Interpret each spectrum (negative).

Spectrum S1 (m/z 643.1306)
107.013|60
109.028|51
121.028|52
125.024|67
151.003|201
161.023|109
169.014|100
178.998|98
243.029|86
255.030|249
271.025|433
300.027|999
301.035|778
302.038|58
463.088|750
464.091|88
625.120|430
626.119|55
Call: C30H27O16-; most likely C30H28O16 as [M-H]-. No structure assigned. Likely class: Flavonoids. CE 27.5.
Peaks: 169.014 C7H5O5- | 243.029 C13H7O5- | 300.027 C15H8O7-• | 301.035 C15H9O7- | 463.088 C21H19O12- | 625.120 C30H25O15- loss of H2O

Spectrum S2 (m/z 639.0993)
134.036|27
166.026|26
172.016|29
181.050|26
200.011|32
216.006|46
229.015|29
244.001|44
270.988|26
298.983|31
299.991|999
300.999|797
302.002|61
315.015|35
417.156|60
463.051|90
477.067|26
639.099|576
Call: C30H23O16-; most likely C30H24O16 as [M-H]-. No structure assigned. Likely class: Tannins. CE 27.5.
Peaks: 463.051 C20H15O13- | 639.099 C30H23O16- (precursor)
Ranked candidates for C30H24O16 [M-H]-: COc1cc(C=CC(=O)OCC2OC(Oc3cc4c(=O)oc5c(O)c(O)cc6c(=O)oc(c3O)c4c56)C(O)C(O)C2O)ccc1O (in silico) (0.19) | COc1cc(C=CC(=O)OC2C(CO)OC(Oc3cc4c(=O)oc5c(O)c(O)cc6c(=O)oc(c3O)c4c56)C(O)C2O)ccc1O (in silico) (0.03) | other (0.78)

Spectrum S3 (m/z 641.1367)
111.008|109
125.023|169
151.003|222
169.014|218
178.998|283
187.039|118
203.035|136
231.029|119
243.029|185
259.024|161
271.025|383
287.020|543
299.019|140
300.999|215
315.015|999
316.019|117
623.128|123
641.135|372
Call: C27H29O18-; most likely C27H30O18 as [M-H]-. No structure assigned. Likely class: Flavonoids. CE 27.5.
Peaks: 169.014 C7H5O5- | 187.039 C11H7O3- | 203.035 C11H7O4- | 231.029 C12H7O5- | 243.029 C13H7O5- | 623.128 C27H27O17- loss of H2O | 641.135 C27H29O18- (precursor)

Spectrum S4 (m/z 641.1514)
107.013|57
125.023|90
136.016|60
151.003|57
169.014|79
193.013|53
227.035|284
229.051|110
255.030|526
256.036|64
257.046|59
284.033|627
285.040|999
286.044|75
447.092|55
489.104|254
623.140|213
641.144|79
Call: C31H29O15-; most likely C31H30O15 as [M-H]-. No structure assigned. CE 27.5.
Peaks: 169.014 C7H5O5- | 193.013 C9H5O5- | 227.035 C13H7O4- | 229.051 C13H9O4- | 257.046 C14H9O5- | 284.033 C15H8O6-• | 285.040 C15H9O6- | 447.092 C21H19O11- | 489.104 C23H21O12- | 623.140 C31H27O14- loss of H2O

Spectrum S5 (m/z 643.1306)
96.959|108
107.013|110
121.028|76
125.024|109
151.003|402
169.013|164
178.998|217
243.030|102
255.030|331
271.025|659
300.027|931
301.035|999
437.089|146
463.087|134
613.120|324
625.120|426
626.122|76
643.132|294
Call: C30H27O16-; most likely C30H28O16 as [M-H]-. No structure assigned. Likely class: Flavonoids. CE 27.5.
Peaks: 125.024 C6H5O3- | 243.030 C13H7O5- | 300.027 C15H8O7-• | 301.035 C15H9O7- | 437.089 C23H17O9- | 613.120 C29H25O15- loss of CH2O | 625.120 C30H25O15- loss of H2O | 643.132 C30H27O16- (precursor)

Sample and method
Study organism: Triadica sebifera
MS platform: Q Exactive
Data set: Reference metabolome of Triadica sebifera, several tissues, redundant spectra removed
